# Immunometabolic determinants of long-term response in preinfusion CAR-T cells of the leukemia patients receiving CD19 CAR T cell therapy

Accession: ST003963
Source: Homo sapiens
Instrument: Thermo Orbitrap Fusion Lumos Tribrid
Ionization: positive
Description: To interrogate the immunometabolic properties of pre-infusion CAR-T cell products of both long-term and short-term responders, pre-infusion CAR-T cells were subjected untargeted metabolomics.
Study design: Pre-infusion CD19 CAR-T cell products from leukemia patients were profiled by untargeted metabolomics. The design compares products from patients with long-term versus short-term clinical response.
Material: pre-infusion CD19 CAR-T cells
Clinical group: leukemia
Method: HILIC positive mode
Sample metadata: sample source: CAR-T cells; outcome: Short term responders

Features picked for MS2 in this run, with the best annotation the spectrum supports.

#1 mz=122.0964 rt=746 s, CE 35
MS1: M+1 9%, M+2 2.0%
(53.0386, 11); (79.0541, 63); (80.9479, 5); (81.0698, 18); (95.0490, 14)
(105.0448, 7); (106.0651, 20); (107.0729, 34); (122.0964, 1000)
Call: Ion C8H12N+, likely [M+H]+ of C8H11N; structure open.
Candidates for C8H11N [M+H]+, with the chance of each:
- 2,4,6-Trimethylpyridine, Cc1cc(C)nc(C)c1: 41%
- 2,3,6-trimethylpyridine, Cc1ccc(C)c(C)n1: 6%
- something else: 53%
Annotated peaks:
- 53.0386 C4H5+
- 79.0541 C6H7+
- 81.0698 C6H9+
- 106.0651 C7H8N+
- 107.0729 C7H9N+•
- 122.0964 C8H12N+ (precursor)

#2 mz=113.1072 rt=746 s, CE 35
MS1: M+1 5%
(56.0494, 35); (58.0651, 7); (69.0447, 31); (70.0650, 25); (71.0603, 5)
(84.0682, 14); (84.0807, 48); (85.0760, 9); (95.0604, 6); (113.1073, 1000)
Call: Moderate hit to 1,4-Diazabicyclo[2.2.2]octane, C1CN2CCN1CC2; C6H12N2 as [M+H]+. The formula is firmer than the structure.
Annotated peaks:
- 56.0494 C3H6N+
- 58.0651 C3H8N+
- 70.0650 C4H8N+
- 84.0807 C5H10N+
- 113.1073 C6H13N2+ (precursor)

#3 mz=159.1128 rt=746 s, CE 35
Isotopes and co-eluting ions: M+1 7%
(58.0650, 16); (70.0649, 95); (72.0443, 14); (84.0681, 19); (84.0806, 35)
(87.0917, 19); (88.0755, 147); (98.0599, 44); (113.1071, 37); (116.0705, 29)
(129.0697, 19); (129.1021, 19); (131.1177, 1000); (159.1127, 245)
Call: Composition C7H15N2O2+; not identified further.
Annotated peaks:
- 70.0649 C4H8N+
- 88.0755 C4H10NO+
- 98.0599 C5H8NO+
- 131.1177 C6H15N2O+
- 159.1127 C7H15N2O2+ (precursor)

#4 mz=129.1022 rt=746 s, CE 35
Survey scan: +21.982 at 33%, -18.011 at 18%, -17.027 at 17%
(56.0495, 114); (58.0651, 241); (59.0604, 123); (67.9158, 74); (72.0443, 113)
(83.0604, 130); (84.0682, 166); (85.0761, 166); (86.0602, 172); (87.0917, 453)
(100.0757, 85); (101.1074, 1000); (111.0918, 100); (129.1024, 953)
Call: Ion C6H13N2O+, likely [M+H]+ of C6H12N2O; structure open.
Candidates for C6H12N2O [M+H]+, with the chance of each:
- 4-methylpiperazine-1-carbaldehyde, CN1CCN(C=O)CC1: 35%
- 1-Acetylpiperazine, CC(=O)N1CCNCC1: 4%
- something else: 61%
Annotated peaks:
- 56.0495 C3H6N+
- 58.0651 C3H8N+
- 59.0604 C2H7N2+
- 72.0443 C3H6NO+
- 83.0604 C4H7N2+
- 85.0761 C4H9N2+
- 86.0602 C4H8NO+
- 87.0917 C4H11N2+
- 100.0757 C5H10NO+
- 101.1074 C5H13N2+
- 111.0918 C6H11N2+
- 129.1024 C6H13N2O+ (precursor)

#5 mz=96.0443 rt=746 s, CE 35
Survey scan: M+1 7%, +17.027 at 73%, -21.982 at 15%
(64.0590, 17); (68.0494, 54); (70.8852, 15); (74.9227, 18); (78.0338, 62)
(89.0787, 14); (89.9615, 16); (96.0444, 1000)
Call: Composition C5H6NO+; not identified further. Possibly formed in the source.
Annotated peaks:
- 68.0494 C4H6N+
- 78.0338 C5H4N+
- 96.0444 C5H6NO+ (precursor)

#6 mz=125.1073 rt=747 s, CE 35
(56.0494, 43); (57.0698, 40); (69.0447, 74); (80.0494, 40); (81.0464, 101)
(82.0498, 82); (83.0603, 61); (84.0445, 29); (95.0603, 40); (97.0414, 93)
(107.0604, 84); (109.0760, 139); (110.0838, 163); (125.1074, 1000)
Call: Composition C7H13N2+; not identified further.
Annotated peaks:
- 56.0494 C3H6N+
- 57.0698 C4H9+
- 69.0447 C3H5N2+
- 80.0494 C5H6N+
- 83.0603 C4H7N2+
- 95.0603 C5H7N2+
- 109.0760 C6H9N2+
- 125.1074 C7H13N2+ (precursor)

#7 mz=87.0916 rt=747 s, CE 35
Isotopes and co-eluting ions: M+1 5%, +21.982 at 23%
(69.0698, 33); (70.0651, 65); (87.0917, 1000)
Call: Composition C4H11N2+; not identified further.
Annotated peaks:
- 70.0651 C4H8N+
- 87.0917 C4H11N2+ (precursor)

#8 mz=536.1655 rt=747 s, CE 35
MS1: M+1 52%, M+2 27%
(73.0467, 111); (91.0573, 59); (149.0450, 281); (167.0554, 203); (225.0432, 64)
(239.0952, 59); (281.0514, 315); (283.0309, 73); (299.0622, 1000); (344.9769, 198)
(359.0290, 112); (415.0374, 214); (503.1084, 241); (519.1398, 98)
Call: Unassigned.

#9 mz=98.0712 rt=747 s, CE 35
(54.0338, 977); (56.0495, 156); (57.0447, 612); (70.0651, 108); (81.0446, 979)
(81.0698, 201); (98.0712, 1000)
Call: Composition C4H8N3+; not identified further.
Annotated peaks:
- 54.0338 C3H4N+
- 56.0495 C3H6N+
- 57.0447 C2H5N2+
- 81.0446 C4H5N2+
- 98.0712 C4H8N3+ (precursor)

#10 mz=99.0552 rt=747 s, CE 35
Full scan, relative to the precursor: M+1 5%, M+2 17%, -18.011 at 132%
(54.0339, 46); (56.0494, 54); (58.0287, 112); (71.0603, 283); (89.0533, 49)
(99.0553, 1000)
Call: Composition C4H7N2O+; not identified further.
Annotated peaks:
- 54.0339 C3H4N+
- 56.0494 C3H6N+
- 58.0287 C2H4NO+
- 71.0603 C3H7N2+
- 99.0553 C4H7N2O+ (precursor)

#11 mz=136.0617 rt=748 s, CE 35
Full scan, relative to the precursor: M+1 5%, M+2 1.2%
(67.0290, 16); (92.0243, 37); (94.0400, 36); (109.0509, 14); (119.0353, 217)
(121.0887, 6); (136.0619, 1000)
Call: Adenine, C5H5N5, [M+H]+, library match (level 2). SMILES c12nc[nH]c1ncnc2N.
Annotated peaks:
- 67.0290 C3H3N2+
- 92.0243 C4H2N3+
- 94.0400 C4H4N3+
- 109.0509 C4H5N4+
- 119.0353 C5H3N4+
- 136.0619 C5H6N5+ (precursor)

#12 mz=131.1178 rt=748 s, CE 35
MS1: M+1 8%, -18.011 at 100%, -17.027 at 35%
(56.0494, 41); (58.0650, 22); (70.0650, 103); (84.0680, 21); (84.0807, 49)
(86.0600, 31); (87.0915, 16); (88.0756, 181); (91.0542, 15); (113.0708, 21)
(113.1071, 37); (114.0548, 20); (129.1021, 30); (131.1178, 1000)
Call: [M+H]+ of C6H14N2O. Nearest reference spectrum 1-Piperazineethanol, OCCN1CCNCC1; the fit is partial, so an isomer is as likely.
Annotated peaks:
- 56.0494 C3H6N+
- 58.0650 C3H8N+
- 70.0650 C4H8N+
- 84.0807 C5H10N+
- 88.0756 C4H10NO+
- 113.1071 C6H13N2+
- 131.1178 C6H15N2O+ (precursor)

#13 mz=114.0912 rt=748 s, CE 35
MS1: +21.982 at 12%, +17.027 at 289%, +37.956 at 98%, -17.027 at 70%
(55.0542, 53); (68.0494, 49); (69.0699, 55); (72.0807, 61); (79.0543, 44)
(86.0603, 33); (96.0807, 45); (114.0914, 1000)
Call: Composition C6H12NO+; not identified further.
Annotated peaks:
- 55.0542 C4H7+
- 68.0494 C4H6N+
- 69.0699 C5H9+
- 72.0807 C4H10N+
- 79.0543 C6H7+
- 86.0603 C4H8NO+
- 96.0807 C6H10N+
- 114.0914 C6H12NO+ (precursor)

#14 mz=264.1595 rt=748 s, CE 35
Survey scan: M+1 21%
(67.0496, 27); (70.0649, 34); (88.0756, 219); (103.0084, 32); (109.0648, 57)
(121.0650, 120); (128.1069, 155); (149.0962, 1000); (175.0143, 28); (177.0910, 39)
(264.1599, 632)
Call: Composition C15H22NO3+; not identified further.
Annotated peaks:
- 88.0756 C4H10NO+
- 109.0648 C7H9O+
- 121.0650 C8H9O+
- 128.1069 C7H14NO+
- 149.0962 C10H13O+
- 264.1599 C15H22NO3+ (precursor)

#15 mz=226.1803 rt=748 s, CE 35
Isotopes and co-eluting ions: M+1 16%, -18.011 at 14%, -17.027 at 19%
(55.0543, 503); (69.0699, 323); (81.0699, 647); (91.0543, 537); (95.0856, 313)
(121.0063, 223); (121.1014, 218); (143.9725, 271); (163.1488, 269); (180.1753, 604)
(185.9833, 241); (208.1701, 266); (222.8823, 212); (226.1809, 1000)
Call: Composition C13H24NO2+; not identified further.
Annotated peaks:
- 55.0543 C4H7+
- 69.0699 C5H9+
- 81.0699 C6H9+
- 91.0543 C7H7+
- 95.0856 C7H11+
- 121.1014 C9H13+
- 163.1488 C12H19+
- 180.1753 C12H22N+
- 208.1701 C13H22NO+
- 226.1809 C13H24NO2+ (precursor)

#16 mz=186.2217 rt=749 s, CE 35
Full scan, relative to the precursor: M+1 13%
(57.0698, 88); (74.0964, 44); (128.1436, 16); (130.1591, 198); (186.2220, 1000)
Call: Composition C12H28N+; not identified further. Class: Organonitrogen compounds.
Annotated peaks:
- 57.0698 C4H9+
- 74.0964 C4H12N+
- 128.1436 C8H18N+
- 130.1591 C8H20N+
- 186.2220 C12H28N+ (precursor)

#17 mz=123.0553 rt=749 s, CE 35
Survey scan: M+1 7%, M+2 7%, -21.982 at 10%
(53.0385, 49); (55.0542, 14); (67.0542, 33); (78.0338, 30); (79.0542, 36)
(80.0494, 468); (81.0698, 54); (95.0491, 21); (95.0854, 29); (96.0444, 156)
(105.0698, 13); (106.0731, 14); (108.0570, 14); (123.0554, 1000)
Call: C6H6N2O, [M+H]+: Nicotinamide or an isomer (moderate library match). c1ccc(C(N)=O)cn1 Alternative with the same formula: Isonicotinamide (NC(=O)c1ccncc1).
Annotated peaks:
- 53.0385 C4H5+
- 78.0338 C5H4N+
- 80.0494 C5H6N+
- 96.0444 C5H6NO+
- 123.0554 C6H7N2O+ (precursor)

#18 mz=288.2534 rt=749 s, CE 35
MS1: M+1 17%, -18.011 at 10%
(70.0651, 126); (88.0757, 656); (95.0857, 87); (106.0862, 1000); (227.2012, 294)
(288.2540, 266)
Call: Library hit: Lauryl diethanolamide; C16H33NO3; [M+H]+; CCCCCCCCCCCC(=O)N(CCO)CCO. Chain isomers are possible.
Annotated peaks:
- 70.0651 C4H8N+
- 88.0757 C4H10NO+
- 95.0857 C7H11+
- 106.0862 C4H12NO2+
- 227.2012 C14H27O2+
- 288.2540 C16H34NO3+ (precursor)

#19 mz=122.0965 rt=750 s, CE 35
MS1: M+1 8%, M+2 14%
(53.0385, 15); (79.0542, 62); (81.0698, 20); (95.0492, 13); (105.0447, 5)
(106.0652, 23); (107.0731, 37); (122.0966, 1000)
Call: Composition C8H12N+; not identified further.
Annotated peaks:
- 53.0385 C4H5+
- 79.0542 C6H7+
- 81.0698 C6H9+
- 106.0652 C7H8N+
- 107.0731 C7H9N+•
- 122.0966 C8H12N+ (precursor)

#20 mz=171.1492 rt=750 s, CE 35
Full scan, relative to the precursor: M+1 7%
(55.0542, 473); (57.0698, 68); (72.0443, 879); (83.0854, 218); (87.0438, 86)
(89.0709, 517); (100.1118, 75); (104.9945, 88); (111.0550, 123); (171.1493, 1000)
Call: Ion C9H19N2O+, likely [M+H]+ of C9H18N2O; structure open.
Candidates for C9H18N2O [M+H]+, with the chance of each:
- 3-Cyclohexyl-1,1-dimethylurea, CN(C)C(=O)NC1CCCCC1: 15%
- something else: 85%
Annotated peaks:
- 55.0542 C4H7+
- 57.0698 C4H9+
- 72.0443 C3H6NO+
- 83.0854 C6H11+
- 89.0709 C3H9N2O+
- 100.1118 C6H14N+
- 171.1493 C9H19N2O+ (precursor)

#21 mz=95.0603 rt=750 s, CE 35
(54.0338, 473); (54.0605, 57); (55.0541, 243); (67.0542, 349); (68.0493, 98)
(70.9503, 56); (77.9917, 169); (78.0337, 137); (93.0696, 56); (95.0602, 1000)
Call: Composition C5H7N2+; not identified further. Possibly formed in the source.
Annotated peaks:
- 54.0338 C3H4N+
- 55.0541 C4H7+
- 68.0493 C4H6N+
- 78.0337 C5H4N+
- 95.0602 C5H7N2+ (precursor)

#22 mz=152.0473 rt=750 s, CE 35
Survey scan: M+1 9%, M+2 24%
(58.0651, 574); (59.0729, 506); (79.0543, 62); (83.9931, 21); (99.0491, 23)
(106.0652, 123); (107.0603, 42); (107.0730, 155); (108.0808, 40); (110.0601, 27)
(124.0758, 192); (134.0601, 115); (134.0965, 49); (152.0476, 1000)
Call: Composition C6H11KNO+; not identified further. Another ion of the same compound would help confirm this.
Annotated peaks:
- 58.0651 C3H8N+
- 79.0543 C6H7+
- 152.0476 C6H11KNO+ (precursor)

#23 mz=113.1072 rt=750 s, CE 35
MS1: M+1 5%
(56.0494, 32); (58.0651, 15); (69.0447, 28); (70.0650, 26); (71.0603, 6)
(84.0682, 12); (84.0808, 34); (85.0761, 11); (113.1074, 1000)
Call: [M+H]+ of 1,4-Diazabicyclo[2.2.2]octane (C6H12N2); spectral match. C1CN2CCN1CC2.
Annotated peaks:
- 56.0494 C3H6N+
- 58.0651 C3H8N+
- 70.0650 C4H8N+
- 84.0808 C5H10N+
- 113.1074 C6H13N2+ (precursor)

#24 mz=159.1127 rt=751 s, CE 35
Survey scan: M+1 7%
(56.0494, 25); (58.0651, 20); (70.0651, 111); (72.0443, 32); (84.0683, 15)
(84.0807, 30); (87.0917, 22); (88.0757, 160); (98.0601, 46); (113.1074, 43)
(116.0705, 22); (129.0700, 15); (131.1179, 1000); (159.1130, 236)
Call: Composition C7H15N2O2+; not identified further. Class: Diazinanes.
Annotated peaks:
- 70.0651 C4H8N+
- 88.0757 C4H10NO+
- 98.0601 C5H8NO+
- 113.1074 C6H13N2+
- 131.1179 C6H15N2O+
- 159.1130 C7H15N2O2+ (precursor)

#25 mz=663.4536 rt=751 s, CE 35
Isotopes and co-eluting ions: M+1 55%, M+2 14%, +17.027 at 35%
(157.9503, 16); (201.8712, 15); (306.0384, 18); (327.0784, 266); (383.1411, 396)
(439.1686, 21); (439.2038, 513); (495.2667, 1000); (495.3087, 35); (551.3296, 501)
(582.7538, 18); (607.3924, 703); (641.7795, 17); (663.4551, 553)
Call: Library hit: Tris(2,4-di-tert-butylphenyl)phosphate; C42H63O4P; [M+H]+; CC(C)(C)c1ccc(OP(=O)(Oc2ccc(C(C)(C)C)cc2C(C)(C)C)Oc2ccc(C(C)(C)C)cc2C(C)(C)C)c(C(C)(C)C)c1.
Annotated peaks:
- 383.1411 C22H24O4P+
- 439.2038 C26H32O4P+
- 495.2667 C30H40O4P+
- 551.3296 C34H48O4P+
- 607.3924 C38H56O4P+
- 663.4551 C42H64O4P+ (precursor)

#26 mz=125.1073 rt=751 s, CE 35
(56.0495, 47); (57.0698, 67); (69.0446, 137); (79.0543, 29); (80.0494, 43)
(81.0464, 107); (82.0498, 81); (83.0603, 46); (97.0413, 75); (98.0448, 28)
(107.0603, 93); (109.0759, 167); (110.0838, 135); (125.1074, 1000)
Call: Composition C7H13N2+; not identified further.
Annotated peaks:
- 56.0495 C3H6N+
- 57.0698 C4H9+
- 69.0446 C3H5N2+
- 79.0543 C6H7+
- 80.0494 C5H6N+
- 83.0603 C4H7N2+
- 109.0759 C6H9N2+
- 125.1074 C7H13N2+ (precursor)

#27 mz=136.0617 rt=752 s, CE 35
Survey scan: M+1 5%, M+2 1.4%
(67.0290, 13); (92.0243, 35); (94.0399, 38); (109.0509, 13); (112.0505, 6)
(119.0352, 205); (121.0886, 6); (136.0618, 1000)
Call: [M+H]+, C5H5N5, Nc1ncnc2[nH]cnc12, Adenine [level 2].
Annotated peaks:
- 67.0290 C3H3N2+
- 92.0243 C4H2N3+
- 94.0399 C4H4N3+
- 109.0509 C4H5N4+
- 119.0352 C5H3N4+
- 136.0618 C5H6N5+ (precursor)

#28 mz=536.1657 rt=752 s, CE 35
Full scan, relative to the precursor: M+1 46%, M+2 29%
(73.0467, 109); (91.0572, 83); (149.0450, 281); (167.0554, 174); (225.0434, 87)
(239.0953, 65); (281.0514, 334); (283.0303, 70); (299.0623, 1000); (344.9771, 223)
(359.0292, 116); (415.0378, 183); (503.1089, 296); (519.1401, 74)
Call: Not annotated.

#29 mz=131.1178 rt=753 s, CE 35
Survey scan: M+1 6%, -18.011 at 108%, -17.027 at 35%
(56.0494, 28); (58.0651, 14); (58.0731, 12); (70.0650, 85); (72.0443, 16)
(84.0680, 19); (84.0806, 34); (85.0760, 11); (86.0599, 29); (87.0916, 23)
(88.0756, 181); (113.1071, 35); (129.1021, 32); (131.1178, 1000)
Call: [M+H]+ of C6H14N2O. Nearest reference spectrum 1-Piperazineethanol, OCCN1CCNCC1; the fit is partial, so an isomer is as likely. Co-elutes with 24, which gives this ion as a fragment: possibly formed in the source.
Annotated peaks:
- 56.0494 C3H6N+
- 58.0651 C3H8N+
- 70.0650 C4H8N+
- 84.0806 C5H10N+
- 88.0756 C4H10NO+
- 113.1071 C6H13N2+
- 131.1178 C6H15N2O+ (precursor)

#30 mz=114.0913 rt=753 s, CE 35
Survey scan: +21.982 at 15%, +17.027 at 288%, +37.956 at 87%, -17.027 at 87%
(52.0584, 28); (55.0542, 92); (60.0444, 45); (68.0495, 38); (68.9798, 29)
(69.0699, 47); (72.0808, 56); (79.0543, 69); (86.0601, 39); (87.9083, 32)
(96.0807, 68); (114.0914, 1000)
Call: Composition C6H12NO+; not identified further.
Annotated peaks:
- 55.0542 C4H7+
- 60.0444 C2H6NO+
- 68.0495 C4H6N+
- 69.0699 C5H9+
- 72.0808 C4H10N+
- 79.0543 C6H7+
- 86.0601 C4H8NO+
- 96.0807 C6H10N+
- 114.0914 C6H12NO+ (precursor)

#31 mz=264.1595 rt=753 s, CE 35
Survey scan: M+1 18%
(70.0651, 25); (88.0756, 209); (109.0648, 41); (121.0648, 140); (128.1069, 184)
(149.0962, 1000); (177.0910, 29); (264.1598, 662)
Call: Composition C15H22NO3+; not identified further.
Annotated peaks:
- 88.0756 C4H10NO+
- 109.0648 C7H9O+
- 121.0648 C8H9O+
- 128.1069 C7H14NO+
- 149.0962 C10H13O+
- 264.1598 C15H22NO3+ (precursor)

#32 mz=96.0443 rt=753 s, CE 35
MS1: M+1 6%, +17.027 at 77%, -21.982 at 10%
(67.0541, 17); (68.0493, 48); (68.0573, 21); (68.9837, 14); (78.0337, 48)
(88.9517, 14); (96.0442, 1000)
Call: Composition C5H6NO+; not identified further. Possibly formed in the source.
Annotated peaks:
- 68.0493 C4H6N+
- 78.0337 C5H4N+
- 96.0442 C5H6NO+ (precursor)

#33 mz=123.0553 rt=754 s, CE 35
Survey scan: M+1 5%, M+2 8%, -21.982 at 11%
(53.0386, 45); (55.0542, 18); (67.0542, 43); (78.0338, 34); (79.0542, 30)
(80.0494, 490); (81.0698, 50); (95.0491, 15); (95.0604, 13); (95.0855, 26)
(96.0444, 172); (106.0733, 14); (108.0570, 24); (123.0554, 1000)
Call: Tentative: Nicotinamide (C6H6N2O, [M+H]+), NC(=O)c1cccnc1, or a close isomer. Could also be Isonicotinamide (NC(=O)c1ccncc1).
Annotated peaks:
- 53.0386 C4H5+
- 78.0338 C5H4N+
- 80.0494 C5H6N+
- 96.0444 C5H6NO+
- 123.0554 C6H7N2O+ (precursor)
